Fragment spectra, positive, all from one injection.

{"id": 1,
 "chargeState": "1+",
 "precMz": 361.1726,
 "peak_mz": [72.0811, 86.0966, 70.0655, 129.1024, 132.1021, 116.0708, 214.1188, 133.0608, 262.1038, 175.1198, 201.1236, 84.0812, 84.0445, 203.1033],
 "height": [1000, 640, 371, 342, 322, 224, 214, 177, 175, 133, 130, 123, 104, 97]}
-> Ion C14H25N4O7+, likely [M+H]+ of C14H24N4O7; structure open. Confidence 0.99. Retention time: 44 s.
Chance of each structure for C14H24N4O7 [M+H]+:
Val-Asn-Glu, CC(C)C(N)C(=O)NC(CC(N)=O)C(=O)NC(CCC(=O)O)C(=O)O 45%
Val-Glu-Asn, CC(C)C(N)C(=O)NC(CCC(=O)O)C(=O)NC(CC(N)=O)C(=O)O 7%
not listed 48%
Assigned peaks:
70.0655 C4H8N+
72.0811 C4H10N+
84.0445 C4H6NO+
84.0812 C5H10N+
86.0966 C5H12N+
116.0708 C5H10NO2+
129.1024 C6H13N2O+
132.1021 C6H14NO2+
133.0608 C4H9N2O3+
175.1198 C6H15N4O2+
201.1236 C9H17N2O3+
203.1033 C8H15N2O4+
214.1188 C9H16N3O3+
262.1038 C9H16N3O6+ loss of C5H9NO

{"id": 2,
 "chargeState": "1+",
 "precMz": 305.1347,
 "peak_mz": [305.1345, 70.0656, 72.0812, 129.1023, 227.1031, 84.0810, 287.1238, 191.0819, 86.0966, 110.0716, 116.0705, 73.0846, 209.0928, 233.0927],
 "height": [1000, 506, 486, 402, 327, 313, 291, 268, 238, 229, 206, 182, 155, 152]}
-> Tentative composition C12H21N2O7+. Confidence 0.80. Retention time: 50 s.
Chance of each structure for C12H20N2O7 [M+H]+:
Deoxyfructosazine, OCC(O)C(O)Cc1cnc(C(O)C(O)C(O)CO)cn1 23%
OCC(O)C(O)Cc1cncc(C(O)C(O)C(O)CO)n1 20%
not listed 57%
Assigned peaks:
70.0656 C4H8N+
72.0812 C4H10N+
84.0810 C5H10N+
86.0966 C5H12N+
116.0705 C5H10NO2+
129.1023 C6H13N2O+
191.0819 C10H11N2O2+
209.0928 C10H13N2O3+ loss of C2H8O4
227.1031 C10H15N2O4+ loss of C2H6O3
233.0927 C12H13N2O3+ loss of H8O4
287.1238 C12H19N2O6+ loss of H2O
305.1345 C12H21N2O7+ (precursor)

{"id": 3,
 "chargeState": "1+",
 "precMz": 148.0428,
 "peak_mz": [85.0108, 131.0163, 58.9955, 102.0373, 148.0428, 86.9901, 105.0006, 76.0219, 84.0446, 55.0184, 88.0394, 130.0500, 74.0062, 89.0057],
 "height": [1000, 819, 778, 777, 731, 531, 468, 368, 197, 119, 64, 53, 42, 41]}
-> Composition C5H10NO2S+; not identified further. Likely class: Carboxylic acids and derivatives. Confidence 1.00. Retention time: 50 s.
Assigned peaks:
55.0184 C3H3O+ loss of C2H7NOS
58.9955 C2H3S+ loss of C3H7NO2
74.0062 C2H4NS+ loss of C3H6O2
76.0219 C2H6NS+ loss of C3H4O2
84.0446 C4H6NO+ loss of CH4OS
85.0108 C4H5S+ loss of CH5NO2
86.9901 C3H3OS+ loss of C2H7NO
88.0394 C3H6NO2+ loss of C2H4S
89.0057 C3H5OS+ loss of C2H5NO
102.0373 C4H8NS+ loss of CH2O2
105.0006 C3H5O2S+ loss of C2H5N
131.0163 C5H7O2S+ loss of NH3
148.0428 C5H10NO2S+ (precursor)

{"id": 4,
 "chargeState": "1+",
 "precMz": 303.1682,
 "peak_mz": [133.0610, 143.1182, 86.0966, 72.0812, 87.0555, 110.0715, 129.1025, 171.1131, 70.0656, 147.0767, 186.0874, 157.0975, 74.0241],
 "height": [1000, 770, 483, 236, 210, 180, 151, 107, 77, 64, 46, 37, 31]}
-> Ion C12H23N4O5+, likely [M+H]+ of C12H22N4O5; structure open. Confidence 0.95. Retention time: 51 s.
Assigned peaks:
70.0656 C4H8N+
72.0812 C4H10N+
86.0966 C5H12N+
87.0555 C3H7N2O+
110.0715 C5H8N3+
129.1025 C6H13N2O+
133.0610 C4H9N2O3+
143.1182 C7H15N2O+
147.0767 C5H11N2O3+
171.1131 C8H15N2O2+
186.0874 C7H12N3O3+

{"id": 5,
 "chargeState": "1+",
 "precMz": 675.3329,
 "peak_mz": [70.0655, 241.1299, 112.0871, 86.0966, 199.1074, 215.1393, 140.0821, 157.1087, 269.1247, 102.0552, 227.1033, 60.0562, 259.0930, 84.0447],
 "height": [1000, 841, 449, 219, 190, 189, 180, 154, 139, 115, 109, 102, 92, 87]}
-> Ion C27H47N8O12+, likely [M+H]+ of C27H46N8O12; structure open. Confidence 0.98. Retention time: 59 s.
Assigned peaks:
70.0655 C4H8N+
84.0447 C4H6NO+
86.0966 C5H12N+
102.0552 C4H8NO2+
112.0871 C5H10N3+
140.0821 C6H10N3O+
157.1087 C6H13N4O+
199.1074 C9H15N2O3+
215.1393 C10H19N2O3+
227.1033 C10H15N2O4+
241.1299 C10H17N4O3+
259.0930 C10H15N2O6+
269.1247 C11H17N4O4+

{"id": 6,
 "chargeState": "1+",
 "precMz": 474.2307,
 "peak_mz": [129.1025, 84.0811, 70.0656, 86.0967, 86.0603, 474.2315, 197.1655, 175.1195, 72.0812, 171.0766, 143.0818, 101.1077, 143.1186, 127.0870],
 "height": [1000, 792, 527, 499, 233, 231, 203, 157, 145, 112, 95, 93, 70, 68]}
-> Ion C18H32N7O8+, likely [M+H]+ of C18H31N7O8; structure open. Likely class: Polypeptides. Confidence 0.90. Retention time: 63 s.
Assigned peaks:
70.0656 C4H8N+
72.0812 C4H10N+
84.0811 C5H10N+
86.0603 C4H8NO+
86.0967 C5H12N+
101.1077 C5H13N2+
127.0870 C6H11N2O+
129.1025 C6H13N2O+
143.0818 C6H11N2O2+
143.1186 C7H15N2O+
171.0766 C7H11N2O3+
175.1195 C6H15N4O2+
197.1655 C11H21N2O+
474.2315 C18H32N7O8+ (precursor)

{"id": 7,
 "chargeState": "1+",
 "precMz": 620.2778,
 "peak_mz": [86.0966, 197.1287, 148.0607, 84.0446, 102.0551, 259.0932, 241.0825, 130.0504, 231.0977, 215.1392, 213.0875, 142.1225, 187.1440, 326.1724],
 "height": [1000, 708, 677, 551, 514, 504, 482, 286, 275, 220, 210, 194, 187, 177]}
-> Ion C25H42N5O13+, likely [M+H]+ of C25H41N5O13; structure open. Likely class: Polypeptides. Confidence 0.98. Retention time: 67 s.
Chance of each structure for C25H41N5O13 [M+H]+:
CC(C)CC(N)C(=O)NC(C(=O)NC(CCC(=O)O)C(=O)NC(CCC(=O)O)C(=O)NC(CCC(=O)O)C(=O)O)C(C)O (in silico) 9%
CCC(C)C(N)C(=O)NC(C(=O)NC(CCC(=O)O)C(=O)NC(CCC(=O)O)C(=O)NC(CCC(=O)O)C(=O)O)C(C)O (in silico) 4%
not listed 87%
Assigned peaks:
84.0446 C4H6NO+
86.0966 C5H12N+
102.0551 C4H8NO2+
130.0504 C5H8NO3+
142.1225 C8H16NO+
148.0607 C5H10NO4+
187.1440 C9H19N2O2+
197.1287 C10H17N2O2+
213.0875 C9H13N2O4+
215.1392 C10H19N2O3+
231.0977 C9H15N2O5+
241.0825 C10H13N2O5+
259.0932 C10H15N2O6+
326.1724 C15H24N3O5+

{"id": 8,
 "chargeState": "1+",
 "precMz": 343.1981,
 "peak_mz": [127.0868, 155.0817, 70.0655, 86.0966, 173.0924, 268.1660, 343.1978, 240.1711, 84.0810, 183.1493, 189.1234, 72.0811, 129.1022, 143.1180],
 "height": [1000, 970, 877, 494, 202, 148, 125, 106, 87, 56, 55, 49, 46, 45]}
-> Ion C15H27N4O5+, likely [M+H]+ of C15H26N4O5; structure open. Confidence 1.00. Retention time: 71 s.
Assigned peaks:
70.0655 C4H8N+
72.0811 C4H10N+
84.0810 C5H10N+
86.0966 C5H12N+
127.0868 C6H11N2O+
129.1022 C6H13N2O+
143.1180 C7H15N2O+
155.0817 C7H11N2O2+
173.0924 C7H13N2O3+
183.1493 C10H19N2O+
189.1234 C8H17N2O3+
240.1711 C12H22N3O2+
268.1660 C13H22N3O3+ loss of C2H5NO2
343.1978 C15H27N4O5+ (precursor)

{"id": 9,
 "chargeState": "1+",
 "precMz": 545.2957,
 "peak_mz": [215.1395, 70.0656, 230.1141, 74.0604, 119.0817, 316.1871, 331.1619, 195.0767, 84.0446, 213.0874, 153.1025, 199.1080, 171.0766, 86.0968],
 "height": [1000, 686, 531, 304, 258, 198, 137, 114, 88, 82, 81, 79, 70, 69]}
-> Ion C23H41N6O9+, likely [M+H]+ of C23H40N6O9; structure open. Confidence 0.97. Retention time: 73 s.
Assigned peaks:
70.0656 C4H8N+
74.0604 C3H8NO+
84.0446 C4H6NO+
86.0968 C5H12N+
119.0817 C4H11N2O2+
153.1025 C8H13N2O+
171.0766 C7H11N2O3+
195.0767 C9H11N2O3+
199.1080 C9H15N2O3+
213.0874 C9H13N2O4+
215.1395 C10H19N2O3+
230.1141 C9H16N3O4+
316.1871 C14H26N3O5+
331.1619 C13H23N4O6+

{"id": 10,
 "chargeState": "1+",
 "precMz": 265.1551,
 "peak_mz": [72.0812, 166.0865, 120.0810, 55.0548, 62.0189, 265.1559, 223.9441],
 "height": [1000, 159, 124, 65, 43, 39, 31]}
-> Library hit: Valylphenylalanine; C14H20N2O3; [M+H]+; C(=O)(NC(Cc1ccccc1)C(=O)O)C(N)C(C)C. Retention time: 103 s.
Assigned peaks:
55.0548 C4H7+
72.0812 C4H10N+ valine immonium
120.0810 C8H10N+ phenylalanine immonium
166.0865 C9H12NO2+ (*NC(Cc1ccccc1)C(=O)O)
265.1559 C14H21N2O3+ (precursor)

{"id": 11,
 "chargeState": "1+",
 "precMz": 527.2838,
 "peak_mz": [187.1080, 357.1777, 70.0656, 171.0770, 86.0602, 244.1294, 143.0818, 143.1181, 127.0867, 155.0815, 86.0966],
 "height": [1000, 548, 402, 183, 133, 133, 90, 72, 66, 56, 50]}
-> Ion C23H39N6O8+, likely [M+H]+ of C23H38N6O8; structure open. Confidence 0.96. Retention time: 121 s.
Chance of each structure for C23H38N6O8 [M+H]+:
CC(C)CC(NC(=O)CN)C(=O)N1CC(O)CC1C(=O)NCC(=O)N1CCCC1C(=O)NC(C)C(=O)O (in silico) 8%
CCC(C)C(NC(=O)CN)C(=O)N1CC(O)CC1C(=O)NCC(=O)N1CCCC1C(=O)NC(C)C(=O)O (in silico) 4%
not listed 88%
Assigned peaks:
70.0656 C4H8N+
86.0602 C4H8NO+
86.0966 C5H12N+
127.0867 C6H11N2O+
143.0818 C6H11N2O2+
143.1181 C7H15N2O+
155.0815 C7H11N2O2+
171.0770 C7H11N2O3+
187.1080 C8H15N2O3+
244.1294 C10H18N3O4+
357.1777 C15H25N4O6+

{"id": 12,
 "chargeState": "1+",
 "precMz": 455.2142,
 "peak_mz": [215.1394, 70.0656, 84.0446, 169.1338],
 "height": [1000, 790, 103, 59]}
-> Composition C20H31N4O8+; not identified further. Confidence 0.96. Retention time: 156 s.
Assigned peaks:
70.0656 C4H8N+
84.0446 C4H6NO+
169.1338 C9H17N2O+
215.1394 C10H19N2O3+

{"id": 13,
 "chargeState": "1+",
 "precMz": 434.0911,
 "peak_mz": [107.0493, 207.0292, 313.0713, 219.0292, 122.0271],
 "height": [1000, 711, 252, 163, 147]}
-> Tentative composition C20H20NO8S+. Confidence 0.79. Retention time: 430 s.
Assigned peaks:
107.0493 C7H7O+
122.0271 C3H8NO2S+
207.0292 C10H7O5+
219.0292 C11H7O5+
313.0713 C17H13O6+

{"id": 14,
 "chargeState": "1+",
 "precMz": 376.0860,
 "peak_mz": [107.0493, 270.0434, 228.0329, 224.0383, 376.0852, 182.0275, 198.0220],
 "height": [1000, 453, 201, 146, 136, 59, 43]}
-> C18H18NO6S+ fits the precursor and fragments; [M+H]+ of C18H17NO6S. Structure not assigned. Retention time: 483 s.
Assigned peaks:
107.0493 C7H7O+
182.0275 C8H8NO2S+
198.0220 C8H8NO3S+
224.0383 C10H10NO3S+
228.0329 C9H10NO4S+
270.0434 C11H12NO5S+
376.0852 C18H18NO6S+ (precursor)

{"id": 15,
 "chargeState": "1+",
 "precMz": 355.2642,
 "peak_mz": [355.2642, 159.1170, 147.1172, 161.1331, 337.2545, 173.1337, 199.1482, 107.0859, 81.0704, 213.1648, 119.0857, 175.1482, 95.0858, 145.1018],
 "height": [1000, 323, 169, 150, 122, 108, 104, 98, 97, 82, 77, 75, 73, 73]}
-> Composition C24H35O2+; not identified further. Confidence 1.00. Retention time: 548 s.
Assigned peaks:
81.0704 C6H9+
95.0858 C7H11+
107.0859 C8H11+
119.0857 C9H11+
145.1018 C11H13+
147.1172 C11H15+
159.1170 C12H15+
161.1331 C12H17+
173.1337 C13H17+
175.1482 C13H19+
199.1482 C15H19+
213.1648 C16H21+
337.2545 C24H33O+ loss of H2O
355.2642 C24H35O2+ (precursor)

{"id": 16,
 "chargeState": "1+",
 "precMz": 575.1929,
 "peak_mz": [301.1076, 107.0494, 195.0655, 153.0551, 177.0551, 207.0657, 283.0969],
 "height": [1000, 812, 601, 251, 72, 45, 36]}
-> Composition C32H31O10+; not identified further. Confidence 0.98. Retention time: 641 s.
Assigned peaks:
107.0494 C7H7O+
153.0551 C8H9O3+
177.0551 C10H9O3+
195.0655 C10H11O4+
207.0657 C11H11O4+
301.1076 C17H17O5+

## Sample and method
Mass spectrometer: Q Exactive
Preparation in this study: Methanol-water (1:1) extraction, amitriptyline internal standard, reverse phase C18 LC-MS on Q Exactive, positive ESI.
Run details: treatment: phloretin; extract: methanol-water (1:1); method: C18 reverse phase, positive ESI, Q Exactive; time: 24 h; run type: medium control; medium: diluted BHI; setting: anaerobic
Dataset: Bacteroides thetaiotaomicron
Keywords: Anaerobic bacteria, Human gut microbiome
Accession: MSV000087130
